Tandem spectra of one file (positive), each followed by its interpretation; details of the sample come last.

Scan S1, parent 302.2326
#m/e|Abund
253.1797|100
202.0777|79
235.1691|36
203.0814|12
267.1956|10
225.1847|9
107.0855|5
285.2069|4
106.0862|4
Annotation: C16H32NO4+; most likely C16H28O4 as [M+NH4]+. No structure assigned. Retention time: 9.2 min.
Peak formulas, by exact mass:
- m/z 107.0855 C8H11+
- m/z 225.1847 C14H25O2+ loss of C2H7NO2
- m/z 235.1691 C15H23O2+ loss of CH9NO2
- m/z 253.1797 C15H25O3+ loss of CH7NO
- m/z 267.1956 C16H27O3+ loss of H2O + NH3
- m/z 285.2069 C16H29O4+ loss of NH3

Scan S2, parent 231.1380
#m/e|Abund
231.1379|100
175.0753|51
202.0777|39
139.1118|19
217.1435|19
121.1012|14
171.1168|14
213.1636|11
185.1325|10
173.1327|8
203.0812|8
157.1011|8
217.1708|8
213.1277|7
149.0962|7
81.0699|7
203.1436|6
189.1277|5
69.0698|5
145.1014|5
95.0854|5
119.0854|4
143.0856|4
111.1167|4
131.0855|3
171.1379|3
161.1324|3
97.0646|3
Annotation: Ion formula C15H19O2+; adduct and structure open. Retention time: 9.3 min.
Peak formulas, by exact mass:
- m/z 69.0698 C5H9+
- m/z 81.0699 C6H9+
- m/z 95.0854 C7H11+
- m/z 97.0646 C6H9O+
- m/z 111.1167 C8H15+
- m/z 119.0854 C9H11+
- m/z 121.1012 C9H13+
- m/z 131.0855 C10H11+
- m/z 139.1118 C9H15O+ loss of C6H4O
- m/z 143.0856 C11H11+ loss of C4H8O2
- m/z 145.1014 C11H13+ loss of C4H6O2
- m/z 149.0962 C10H13O+ loss of C5H6O
- m/z 157.1011 C12H13+ loss of C3H6O2
- m/z 161.1324 C12H17+ loss of C3H2O2
- m/z 171.1168 C13H15+ loss of C2H4O2
- m/z 173.1327 C13H17+ loss of C2H2O2
- m/z 175.0753 C11H11O2+ loss of C4H8
- m/z 185.1325 C14H17+ loss of CH2O2
- m/z 189.1277 C13H17O+ loss of C2H2O
- m/z 203.1436 C14H19O+ loss of CO
- m/z 213.1277 C15H17O+ loss of H2O
- m/z 231.1379 C15H19O2+ precursor

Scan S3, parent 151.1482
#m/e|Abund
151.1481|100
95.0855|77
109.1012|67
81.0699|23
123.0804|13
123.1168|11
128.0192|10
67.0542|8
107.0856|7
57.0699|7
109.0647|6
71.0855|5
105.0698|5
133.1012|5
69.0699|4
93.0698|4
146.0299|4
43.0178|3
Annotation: Ion formula C11H19+; adduct and structure open. Retention time: 9.1 min.
Peak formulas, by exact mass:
- m/z 57.0699 C4H9+ loss of C7H10
- m/z 67.0542 C5H7+ loss of C6H12
- m/z 69.0699 C5H9+ loss of C6H10
- m/z 71.0855 C5H11+ loss of C6H8
- m/z 81.0699 C6H9+ loss of C5H10
- m/z 93.0698 C7H9+ loss of C4H10
- m/z 95.0855 C7H11+ loss of C4H8
- m/z 107.0856 C8H11+ loss of C3H8
- m/z 109.1012 C8H13+ loss of C3H6
- m/z 123.1168 C9H15+ loss of C2H4
- m/z 151.1481 C11H19+ precursor

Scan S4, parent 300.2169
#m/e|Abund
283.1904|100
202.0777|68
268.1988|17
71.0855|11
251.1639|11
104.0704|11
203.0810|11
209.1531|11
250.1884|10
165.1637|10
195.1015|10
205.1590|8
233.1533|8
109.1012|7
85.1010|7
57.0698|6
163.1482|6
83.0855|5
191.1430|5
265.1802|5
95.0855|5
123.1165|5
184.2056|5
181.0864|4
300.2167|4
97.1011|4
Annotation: C16H30NO4+; most likely C16H26O4 as [M+NH4]+. No structure assigned. Retention time: 9.6 min.
Peak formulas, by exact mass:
- m/z 57.0698 C4H9+
- m/z 71.0855 C5H11+
- m/z 83.0855 C6H11+
- m/z 85.1010 C6H13+
- m/z 95.0855 C7H11+
- m/z 97.1011 C7H13+
- m/z 109.1012 C8H13+
- m/z 123.1165 C9H15+
- m/z 163.1482 C12H19+
- m/z 165.1637 C12H21+
- m/z 184.2056 C12H26N+
- m/z 191.1430 C13H19O+
- m/z 205.1590 C14H21O+ loss of C2H9NO3
- m/z 209.1531 C13H21O2+ loss of C3H9NO2
- m/z 233.1533 C15H21O2+ loss of CH9NO2
- m/z 251.1639 C15H23O3+ loss of CH7NO
- m/z 265.1802 C16H25O3+ loss of H2O + NH3
- m/z 283.1904 C16H27O4+ loss of NH3
- m/z 300.2167 C16H30NO4+ precursor

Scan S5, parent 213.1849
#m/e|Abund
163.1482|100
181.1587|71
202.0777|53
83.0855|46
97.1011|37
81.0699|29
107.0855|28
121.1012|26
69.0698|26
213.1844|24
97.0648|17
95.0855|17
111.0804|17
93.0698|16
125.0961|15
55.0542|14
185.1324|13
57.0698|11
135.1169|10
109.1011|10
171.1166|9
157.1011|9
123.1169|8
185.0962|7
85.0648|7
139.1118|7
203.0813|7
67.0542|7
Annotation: Ion formula C13H25O2+; adduct and structure open. Retention time: 9.3 min.
Chance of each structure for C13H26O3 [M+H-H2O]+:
- methyl 5-hydroxydodecanoate, CCCCCCCC(O)CCCC(=O)OC, p=0.07
- methyl 10-hydroxydodecanoate, CCC(O)CCCCCCCCC(=O)OC, p=0.05
- methyl 4-hydroxydodecanoate, CCCCCCCCC(O)CCC(=O)OC, p=0.03
- something else, p=0.85
Peak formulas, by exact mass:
- m/z 55.0542 C4H7+
- m/z 57.0698 C4H9+
- m/z 67.0542 C5H7+
- m/z 69.0698 C5H9+
- m/z 81.0699 C6H9+
- m/z 83.0855 C6H11+
- m/z 85.0648 C5H9O+
- m/z 93.0698 C7H9+
- m/z 95.0855 C7H11+
- m/z 97.0648 C6H9O+
- m/z 97.1011 C7H13+
- m/z 107.0855 C8H11+
- m/z 109.1011 C8H13+
- m/z 111.0804 C7H11O+
- m/z 123.1169 C9H15+ loss of C4H10O2
- m/z 125.0961 C8H13O+ loss of C5H12O
- m/z 135.1169 C10H15+ loss of C3H10O2
- m/z 139.1118 C9H15O+ loss of C4H10O
- m/z 163.1482 C12H19+ loss of CH6O2
- m/z 181.1587 C12H21O+ loss of CH4O
- m/z 213.1844 C13H25O2+ precursor

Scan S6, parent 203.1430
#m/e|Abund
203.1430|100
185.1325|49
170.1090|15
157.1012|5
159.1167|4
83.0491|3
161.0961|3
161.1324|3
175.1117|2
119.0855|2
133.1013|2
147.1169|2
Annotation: Ion formula C14H19O+; adduct and structure open. Retention time: 9.5 min.
Peak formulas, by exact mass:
- m/z 83.0491 C5H7O+
- m/z 119.0855 C9H11+ loss of C5H8O
- m/z 133.1013 C10H13+ loss of C4H6O
- m/z 147.1169 C11H15+ loss of C3H4O
- m/z 157.1012 C12H13+ loss of C2H6O
- m/z 159.1167 C12H15+ loss of C2H4O
- m/z 161.0961 C11H13O+ loss of C3H6
- m/z 161.1324 C12H17+ loss of C2H2O
- m/z 170.1090 C13H14+•
- m/z 175.1117 C12H15O+ loss of C2H4
- m/z 185.1325 C14H17+ loss of H2O
- m/z 203.1430 C14H19O+ precursor

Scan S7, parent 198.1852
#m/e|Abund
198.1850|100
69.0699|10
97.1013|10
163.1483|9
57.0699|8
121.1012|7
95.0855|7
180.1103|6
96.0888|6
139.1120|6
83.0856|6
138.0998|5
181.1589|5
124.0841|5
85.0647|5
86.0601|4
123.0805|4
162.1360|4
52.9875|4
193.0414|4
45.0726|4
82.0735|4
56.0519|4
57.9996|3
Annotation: Ion formula C12H24NO+; adduct and structure open. Retention time: 9.1 min.
Peak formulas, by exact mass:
- m/z 57.0699 C4H9+
- m/z 69.0699 C5H9+
- m/z 83.0856 C6H11+
- m/z 85.0647 C5H9O+
- m/z 86.0601 C4H8NO+
- m/z 95.0855 C7H11+
- m/z 97.1013 C7H13+
- m/z 121.1012 C9H13+ loss of C3H11NO
- m/z 139.1120 C9H15O+ loss of C3H9N
- m/z 163.1483 C12H19+ loss of H2O + NH3
- m/z 181.1589 C12H21O+ loss of NH3
- m/z 198.1850 C12H24NO+ precursor

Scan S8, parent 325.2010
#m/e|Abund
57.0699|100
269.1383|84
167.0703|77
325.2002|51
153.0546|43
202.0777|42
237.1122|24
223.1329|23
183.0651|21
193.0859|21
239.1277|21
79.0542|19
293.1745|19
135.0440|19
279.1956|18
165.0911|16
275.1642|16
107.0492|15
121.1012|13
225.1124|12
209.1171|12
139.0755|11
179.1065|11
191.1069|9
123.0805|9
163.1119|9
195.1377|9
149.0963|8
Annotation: Ion formula C18H29O5+; adduct and structure open. Retention time: 9.2 min.
Peak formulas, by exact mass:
- m/z 57.0699 C4H9+
- m/z 79.0542 C6H7+
- m/z 107.0492 C7H7O+
- m/z 121.1012 C9H13+
- m/z 135.0440 C8H7O2+
- m/z 139.0755 C8H11O2+
- m/z 149.0963 C10H13O+
- m/z 153.0546 C8H9O3+
- m/z 163.1119 C11H15O+
- m/z 165.0911 C10H13O2+
- m/z 167.0703 C9H11O3+
- m/z 179.1065 C11H15O2+
- m/z 183.0651 C9H11O4+
- m/z 191.1069 C12H15O2+
- m/z 193.0859 C11H13O3+
- m/z 195.1377 C12H19O2+
- m/z 209.1171 C12H17O3+
- m/z 223.1329 C13H19O3+
- m/z 225.1124 C12H17O4+
- m/z 237.1122 C13H17O4+ loss of C5H12O
- m/z 239.1277 C13H19O4+ loss of C5H10O
- m/z 269.1383 C14H21O5+ loss of C4H8
- m/z 275.1642 C17H23O3+ loss of CH6O2
- m/z 279.1956 C17H27O3+ loss of CH2O2
- m/z 293.1745 C17H25O4+ loss of CH4O
- m/z 325.2002 C18H29O5+ precursor

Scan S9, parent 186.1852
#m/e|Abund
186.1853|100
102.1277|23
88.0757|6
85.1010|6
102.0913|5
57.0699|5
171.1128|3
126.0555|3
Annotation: C11H24NO+; most likely C11H23NO as [M+H]+. No structure assigned. Retention time: 9.2 min.
Peak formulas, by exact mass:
- m/z 57.0699 C4H9+
- m/z 85.1010 C6H13+
- m/z 88.0757 C4H10NO+ loss of C7H14
- m/z 102.0913 C5H12NO+ loss of C6H12
- m/z 102.1277 C6H16N+ loss of C5H8O
- m/z 186.1853 C11H24NO+ precursor

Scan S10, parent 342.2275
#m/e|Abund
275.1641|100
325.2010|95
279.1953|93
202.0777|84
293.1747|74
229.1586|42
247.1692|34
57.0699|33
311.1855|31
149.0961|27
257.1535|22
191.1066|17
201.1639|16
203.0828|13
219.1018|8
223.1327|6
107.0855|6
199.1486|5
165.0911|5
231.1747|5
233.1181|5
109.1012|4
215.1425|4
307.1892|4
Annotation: C18H32NO5+; most likely C18H28O5 as [M+NH4]+. No structure assigned. Retention time: 9.4 min.
Peak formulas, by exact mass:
- m/z 57.0699 C4H9+
- m/z 107.0855 C8H11+
- m/z 109.1012 C8H13+
- m/z 149.0961 C10H13O+
- m/z 165.0911 C10H13O2+
- m/z 199.1486 C15H19+
- m/z 201.1639 C15H21+
- m/z 215.1425 C15H19O+
- m/z 223.1327 C13H19O3+
- m/z 229.1586 C16H21O+
- m/z 231.1747 C16H23O+
- m/z 247.1692 C16H23O2+ loss of C2H9NO3
- m/z 257.1535 C17H21O2+ loss of CH11NO3
- m/z 275.1641 C17H23O3+ loss of CH9NO2
- m/z 279.1953 C17H27O3+ loss of CH5NO2
- m/z 293.1747 C17H25O4+ loss of CH7NO
- m/z 311.1855 C17H27O5+ loss of CH5N
- m/z 325.2010 C18H29O5+ loss of NH3

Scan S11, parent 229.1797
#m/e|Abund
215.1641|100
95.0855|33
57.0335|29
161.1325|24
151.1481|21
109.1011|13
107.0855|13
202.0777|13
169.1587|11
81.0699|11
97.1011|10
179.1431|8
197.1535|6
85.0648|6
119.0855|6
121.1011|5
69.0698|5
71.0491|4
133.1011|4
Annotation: C13H25O3+; most likely C13H24O3 as [M+H]+. No structure assigned. Likely class: Fatty Acyls. Retention time: 9.3 min.
Peak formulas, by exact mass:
- m/z 57.0335 C3H5O+
- m/z 69.0698 C5H9+
- m/z 71.0491 C4H7O+
- m/z 81.0699 C6H9+
- m/z 85.0648 C5H9O+
- m/z 95.0855 C7H11+
- m/z 97.1011 C7H13+
- m/z 107.0855 C8H11+
- m/z 109.1011 C8H13+
- m/z 119.0855 C9H11+
- m/z 121.1011 C9H13+
- m/z 133.1011 C10H13+ loss of C3H12O3
- m/z 151.1481 C11H19+ loss of C2H6O3
- m/z 161.1325 C12H17+ loss of CH8O3
- m/z 169.1587 C11H21O+ loss of C2H4O2
- m/z 179.1431 C12H19O+ loss of CH6O2
- m/z 197.1535 C12H21O2+ loss of CH4O
- m/z 215.1641 C12H23O3+ loss of CH2

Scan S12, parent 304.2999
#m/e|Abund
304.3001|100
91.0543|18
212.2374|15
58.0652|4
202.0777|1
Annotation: [M]+ of C21H38N: Benzododecinium, CCCCCCCCCCCC[N+](C)(C)Cc1ccccc1, or an isomer much like it. Likely class: Benzene and substituted derivatives. Retention time: 9.4 min.
Chance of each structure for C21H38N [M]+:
- Benzododecinium, CCCCCCCCCCCC[N+](C)(C)Cc1ccccc1, p=0.97
- something else, p=0.03
Peak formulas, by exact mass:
- m/z 58.0652 C3H8N+
- m/z 91.0543 C7H7+
- m/z 212.2374 C14H30N+ loss of C7H8
- m/z 304.3001 C21H38N+ precursor

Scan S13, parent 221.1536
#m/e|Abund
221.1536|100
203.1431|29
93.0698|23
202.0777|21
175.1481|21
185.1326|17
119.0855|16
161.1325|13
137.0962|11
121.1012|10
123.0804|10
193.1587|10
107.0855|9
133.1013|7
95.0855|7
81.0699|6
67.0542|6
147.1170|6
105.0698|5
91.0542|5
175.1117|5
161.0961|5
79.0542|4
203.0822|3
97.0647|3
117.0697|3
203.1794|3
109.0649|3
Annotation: Ion formula C14H21O2+; adduct and structure open. Retention time: 9.4 min.
Peak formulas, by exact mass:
- m/z 67.0542 C5H7+
- m/z 79.0542 C6H7+
- m/z 81.0699 C6H9+
- m/z 91.0542 C7H7+
- m/z 93.0698 C7H9+
- m/z 95.0855 C7H11+
- m/z 97.0647 C6H9O+
- m/z 105.0698 C8H9+
- m/z 107.0855 C8H11+
- m/z 109.0649 C7H9O+
- m/z 117.0697 C9H9+
- m/z 119.0855 C9H11+
- m/z 121.1012 C9H13+
- m/z 133.1013 C10H13+ loss of C4H8O2
- m/z 137.0962 C9H13O+ loss of C5H8O
- m/z 147.1170 C11H15+ loss of C3H6O2
- m/z 161.0961 C11H13O+ loss of C3H8O
- m/z 161.1325 C12H17+ loss of C2H4O2
- m/z 175.1117 C12H15O+ loss of C2H6O
- m/z 175.1481 C13H19+ loss of CH2O2
- m/z 185.1326 C14H17+ loss of 2 H2O
- m/z 193.1587 C13H21O+ loss of CO
- m/z 203.1431 C14H19O+ loss of H2O
- m/z 221.1536 C14H21O2+ precursor

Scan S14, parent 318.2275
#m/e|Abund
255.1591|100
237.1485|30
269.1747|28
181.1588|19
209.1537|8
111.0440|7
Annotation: Ion formula C16H32NO5+; adduct and structure open. Retention time: 9.4 min.
Peak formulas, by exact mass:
- m/z 111.0440 C6H7O2+
- m/z 181.1588 C12H21O+
- m/z 209.1537 C13H21O2+
- m/z 237.1485 C14H21O3+ loss of C2H11NO2
- m/z 255.1591 C14H23O4+ loss of C2H9NO
- m/z 269.1747 C15H25O4+ loss of CH7NO

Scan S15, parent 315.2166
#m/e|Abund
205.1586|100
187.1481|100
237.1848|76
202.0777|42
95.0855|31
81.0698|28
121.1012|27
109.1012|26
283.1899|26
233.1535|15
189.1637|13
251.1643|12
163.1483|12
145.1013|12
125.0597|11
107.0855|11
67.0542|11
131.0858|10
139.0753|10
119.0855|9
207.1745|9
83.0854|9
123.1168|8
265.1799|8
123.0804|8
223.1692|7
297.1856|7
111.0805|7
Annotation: C17H31O5+; most likely C17H30O5 as [M+H]+. No structure assigned. Retention time: 9.4 min.
Peak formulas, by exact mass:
- m/z 67.0542 C5H7+
- m/z 81.0698 C6H9+
- m/z 83.0854 C6H11+
- m/z 95.0855 C7H11+
- m/z 107.0855 C8H11+
- m/z 109.1012 C8H13+
- m/z 111.0805 C7H11O+
- m/z 119.0855 C9H11+
- m/z 121.1012 C9H13+
- m/z 123.1168 C9H15+
- m/z 125.0597 C7H9O2+
- m/z 131.0858 C10H11+
- m/z 139.0753 C8H11O2+
- m/z 145.1013 C11H13+
- m/z 163.1483 C12H19+
- m/z 187.1481 C14H19+
- m/z 189.1637 C14H21+
- m/z 205.1586 C14H21O+
- m/z 207.1745 C14H23O+
- m/z 223.1692 C14H23O2+ loss of C3H8O3
- m/z 233.1535 C15H21O2+ loss of C2H10O3
- m/z 237.1848 C15H25O2+ loss of C2H6O3
- m/z 251.1643 C15H23O3+ loss of C2H8O2
- m/z 265.1799 C16H25O3+ loss of CH6O2
- m/z 283.1899 C16H27O4+ loss of CH4O

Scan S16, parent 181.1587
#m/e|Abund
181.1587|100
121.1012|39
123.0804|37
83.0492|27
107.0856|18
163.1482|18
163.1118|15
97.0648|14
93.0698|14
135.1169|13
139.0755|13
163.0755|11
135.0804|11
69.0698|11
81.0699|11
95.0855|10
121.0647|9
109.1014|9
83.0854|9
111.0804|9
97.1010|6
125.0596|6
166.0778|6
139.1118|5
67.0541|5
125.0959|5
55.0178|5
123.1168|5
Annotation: Ion formula C12H21O+; adduct and structure open. Possibly an in-source product of S14. Retention time: 9.4 min.
Peak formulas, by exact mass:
- m/z 55.0178 C3H3O+
- m/z 67.0541 C5H7+
- m/z 69.0698 C5H9+
- m/z 81.0699 C6H9+
- m/z 83.0492 C5H7O+ loss of C7H14
- m/z 83.0854 C6H11+ loss of C6H10O
- m/z 93.0698 C7H9+ loss of C5H12O
- m/z 95.0855 C7H11+ loss of C5H10O
- m/z 97.0648 C6H9O+ loss of C6H12
- m/z 97.1010 C7H13+ loss of C5H8O
- m/z 107.0856 C8H11+ loss of C4H10O
- m/z 109.1014 C8H13+ loss of C4H8O
- m/z 111.0804 C7H11O+ loss of C5H10
- m/z 121.1012 C9H13+ loss of C3H8O
- m/z 123.1168 C9H15+ loss of C3H6O
- m/z 125.0959 C8H13O+ loss of C4H8
- m/z 135.1169 C10H15+ loss of C2H6O
- m/z 139.1118 C9H15O+ loss of C3H6
- m/z 163.1482 C12H19+ loss of H2O
- m/z 181.1587 C12H21O+ precursor

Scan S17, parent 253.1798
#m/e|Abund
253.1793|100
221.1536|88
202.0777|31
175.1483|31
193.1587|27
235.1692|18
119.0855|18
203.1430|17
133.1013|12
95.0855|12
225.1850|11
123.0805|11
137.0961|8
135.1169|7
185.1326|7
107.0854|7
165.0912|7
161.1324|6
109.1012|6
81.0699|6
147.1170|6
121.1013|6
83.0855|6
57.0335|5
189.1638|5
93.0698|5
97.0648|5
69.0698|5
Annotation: Ion formula C15H25O3+; adduct and structure open. Retention time: 9.1 min.
Peak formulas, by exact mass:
- m/z 57.0335 C3H5O+
- m/z 69.0698 C5H9+
- m/z 81.0699 C6H9+
- m/z 83.0855 C6H11+
- m/z 93.0698 C7H9+
- m/z 95.0855 C7H11+
- m/z 97.0648 C6H9O+
- m/z 107.0854 C8H11+
- m/z 109.1012 C8H13+
- m/z 119.0855 C9H11+
- m/z 121.1013 C9H13+
- m/z 133.1013 C10H13+
- m/z 135.1169 C10H15+
- m/z 137.0961 C9H13O+
- m/z 147.1170 C11H15+
- m/z 161.1324 C12H17+ loss of C3H8O3
- m/z 165.0912 C10H13O2+ loss of C5H12O
- m/z 175.1483 C13H19+ loss of C2H6O3
- m/z 185.1326 C14H17+ loss of CH8O3
- m/z 189.1638 C14H21+ loss of CH2O2 + H2O
- m/z 193.1587 C13H21O+ loss of C2H4O2
- m/z 203.1430 C14H19O+ loss of CH6O2
- m/z 221.1536 C14H21O2+ loss of CH4O
- m/z 225.1850 C14H25O2+ loss of CO
- m/z 235.1692 C15H23O2+ loss of H2O
- m/z 253.1793 C15H25O3+ precursor

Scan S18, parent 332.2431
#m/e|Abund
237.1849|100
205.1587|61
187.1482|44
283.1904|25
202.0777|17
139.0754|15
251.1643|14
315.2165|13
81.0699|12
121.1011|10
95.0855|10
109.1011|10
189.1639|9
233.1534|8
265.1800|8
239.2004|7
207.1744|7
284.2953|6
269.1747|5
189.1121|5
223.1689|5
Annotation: Ion formula C17H34NO5+; adduct and structure open. Retention time: 9.4 min.
Peak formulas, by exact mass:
- m/z 81.0699 C6H9+
- m/z 95.0855 C7H11+
- m/z 109.1011 C8H13+
- m/z 121.1011 C9H13+
- m/z 139.0754 C8H11O2+
- m/z 187.1482 C14H19+
- m/z 189.1121 C9H17O4+
- m/z 189.1639 C14H21+
- m/z 205.1587 C14H21O+
- m/z 207.1744 C14H23O+
- m/z 223.1689 C14H23O2+
- m/z 233.1534 C15H21O2+ loss of C2H13NO3
- m/z 237.1849 C15H25O2+ loss of C2H9NO3
- m/z 239.2004 C15H27O2+ loss of C2H7NO3
- m/z 251.1643 C15H23O3+ loss of C2H11NO2
- m/z 265.1800 C16H25O3+ loss of CH9NO2
- m/z 269.1747 C15H25O4+ loss of C2H9NO
- m/z 283.1904 C16H27O4+ loss of CH7NO
- m/z 315.2165 C17H31O5+ loss of NH3

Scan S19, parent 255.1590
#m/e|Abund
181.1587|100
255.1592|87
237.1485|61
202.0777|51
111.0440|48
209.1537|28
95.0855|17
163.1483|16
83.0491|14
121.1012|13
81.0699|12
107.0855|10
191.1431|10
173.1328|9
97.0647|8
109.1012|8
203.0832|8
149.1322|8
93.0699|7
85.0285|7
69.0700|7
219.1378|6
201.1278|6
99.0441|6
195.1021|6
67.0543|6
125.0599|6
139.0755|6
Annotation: Ion formula C14H23O4+; adduct and structure open. Co-elutes with S14, which gives this ion as a fragment: possibly formed in the source. Retention time: 9.4 min.
Peak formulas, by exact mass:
- m/z 67.0543 C5H7+
- m/z 69.0700 C5H9+
- m/z 81.0699 C6H9+
- m/z 83.0491 C5H7O+
- m/z 85.0285 C4H5O2+
- m/z 93.0699 C7H9+
- m/z 95.0855 C7H11+
- m/z 97.0647 C6H9O+
- m/z 99.0441 C5H7O2+
- m/z 107.0855 C8H11+
- m/z 109.1012 C8H13+
- m/z 111.0440 C6H7O2+
- m/z 121.1012 C9H13+
- m/z 125.0599 C7H9O2+
- m/z 139.0755 C8H11O2+
- m/z 149.1322 C11H17+
- m/z 163.1483 C12H19+ loss of C2H4O4
- m/z 173.1328 C13H17+ loss of CH6O4
- m/z 181.1587 C12H21O+ loss of C2H2O3
- m/z 191.1431 C13H19O+ loss of CH2O2 + H2O
- m/z 195.1021 C11H15O3+ loss of C3H8O
- m/z 201.1278 C14H17O+ loss of 3 H2O
- m/z 209.1537 C13H21O2+ loss of CH2O2
- m/z 219.1378 C14H19O2+ loss of 2 H2O
- m/z 237.1485 C14H21O3+ loss of H2O
- m/z 255.1592 C14H23O4+ precursor

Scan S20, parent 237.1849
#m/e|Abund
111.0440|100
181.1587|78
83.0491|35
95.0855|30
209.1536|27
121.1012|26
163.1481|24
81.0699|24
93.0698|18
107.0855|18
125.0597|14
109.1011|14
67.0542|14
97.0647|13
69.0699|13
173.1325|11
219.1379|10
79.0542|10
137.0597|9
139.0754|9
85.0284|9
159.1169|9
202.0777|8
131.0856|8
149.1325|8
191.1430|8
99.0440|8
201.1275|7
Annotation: Ion formula C15H25O2+; adduct and structure open. Retention time: 9.4 min.
Peak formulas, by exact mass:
- m/z 67.0542 C5H7+
- m/z 69.0699 C5H9+
- m/z 79.0542 C6H7+
- m/z 81.0699 C6H9+
- m/z 83.0491 C5H7O+
- m/z 85.0284 C4H5O2+
- m/z 93.0698 C7H9+
- m/z 95.0855 C7H11+
- m/z 97.0647 C6H9O+
- m/z 99.0440 C5H7O2+
- m/z 107.0855 C8H11+
- m/z 109.1011 C8H13+
- m/z 111.0440 C6H7O2+
- m/z 121.1012 C9H13+
- m/z 125.0597 C7H9O2+
- m/z 137.0597 C8H9O2+
- m/z 139.0754 C8H11O2+ loss of C7H14
- m/z 149.1325 C11H17+ loss of C4H8O2
- m/z 159.1169 C12H15+ loss of C3H10O2
- m/z 163.1481 C12H19+ loss of C3H6O2
- m/z 173.1325 C13H17+ loss of C2H8O2
- m/z 181.1587 C12H21O+ loss of C3H4O
- m/z 191.1430 C13H19O+ loss of C2H6O
- m/z 209.1536 C13H21O2+ loss of C2H4

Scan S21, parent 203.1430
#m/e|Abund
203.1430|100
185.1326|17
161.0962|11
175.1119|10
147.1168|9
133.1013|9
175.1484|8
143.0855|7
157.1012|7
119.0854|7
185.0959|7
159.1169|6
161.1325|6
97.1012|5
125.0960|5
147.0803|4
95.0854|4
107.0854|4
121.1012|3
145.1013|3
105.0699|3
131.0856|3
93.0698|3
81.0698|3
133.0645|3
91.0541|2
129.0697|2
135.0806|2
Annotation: Ion formula C14H19O+; adduct and structure open. Retention time: 9.1 min.
Peak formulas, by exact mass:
- m/z 81.0698 C6H9+
- m/z 91.0541 C7H7+
- m/z 93.0698 C7H9+
- m/z 95.0854 C7H11+
- m/z 97.1012 C7H13+
- m/z 105.0699 C8H9+ loss of C6H10O
- m/z 107.0854 C8H11+ loss of C6H8O
- m/z 119.0854 C9H11+ loss of C5H8O
- m/z 121.1012 C9H13+ loss of C5H6O
- m/z 125.0960 C8H13O+ loss of C6H6
- m/z 129.0697 C10H9+ loss of C4H10O
- m/z 131.0856 C10H11+ loss of C4H8O
- m/z 133.0645 C9H9O+ loss of C5H10
- m/z 133.1013 C10H13+ loss of C4H6O
- m/z 135.0806 C9H11O+ loss of C5H8
- m/z 143.0855 C11H11+ loss of C3H8O
- m/z 145.1013 C11H13+ loss of C3H6O
- m/z 147.0803 C10H11O+ loss of C4H8
- m/z 147.1168 C11H15+ loss of C3H4O
- m/z 157.1012 C12H13+ loss of C2H6O
- m/z 159.1169 C12H15+ loss of C2H4O
- m/z 161.0962 C11H13O+ loss of C3H6
- m/z 161.1325 C12H17+ loss of C2H2O
- m/z 175.1119 C12H15O+ loss of C2H4
- m/z 175.1484 C13H19+ loss of CO
- m/z 185.1326 C14H17+ loss of H2O
- m/z 203.1430 C14H19O+ precursor

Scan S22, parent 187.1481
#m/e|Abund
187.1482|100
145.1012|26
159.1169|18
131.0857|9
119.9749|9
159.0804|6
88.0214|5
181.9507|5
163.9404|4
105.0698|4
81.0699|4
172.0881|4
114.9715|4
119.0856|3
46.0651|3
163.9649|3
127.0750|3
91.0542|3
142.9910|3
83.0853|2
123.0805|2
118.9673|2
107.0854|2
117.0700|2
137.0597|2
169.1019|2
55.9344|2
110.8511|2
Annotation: Ion formula C14H19+; adduct and structure open. This ion alone may not settle the call. Retention time: 9.5 min.
Peak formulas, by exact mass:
- m/z 81.0699 C6H9+
- m/z 83.0853 C6H11+
- m/z 91.0542 C7H7+ loss of C7H12
- m/z 105.0698 C8H9+ loss of C6H10
- m/z 107.0854 C8H11+ loss of C6H8
- m/z 117.0700 C9H9+ loss of C5H10
- m/z 119.0856 C9H11+ loss of C5H8
- m/z 131.0857 C10H11+ loss of C4H8
- m/z 145.1012 C11H13+ loss of C3H6
- m/z 159.1169 C12H15+ loss of C2H4
- m/z 187.1482 C14H19+ precursor

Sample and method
Listed for the study as a whole: Synechococcus, environmental samples
Instrument: Orbitrap Exploris 480
Method: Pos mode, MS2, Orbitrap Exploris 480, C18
Material: marine DOM extract only
Study: DOM Interlab Ring Trial LCMS - Lab 26
Tags: LCMS, DOM, Algal, Interlab
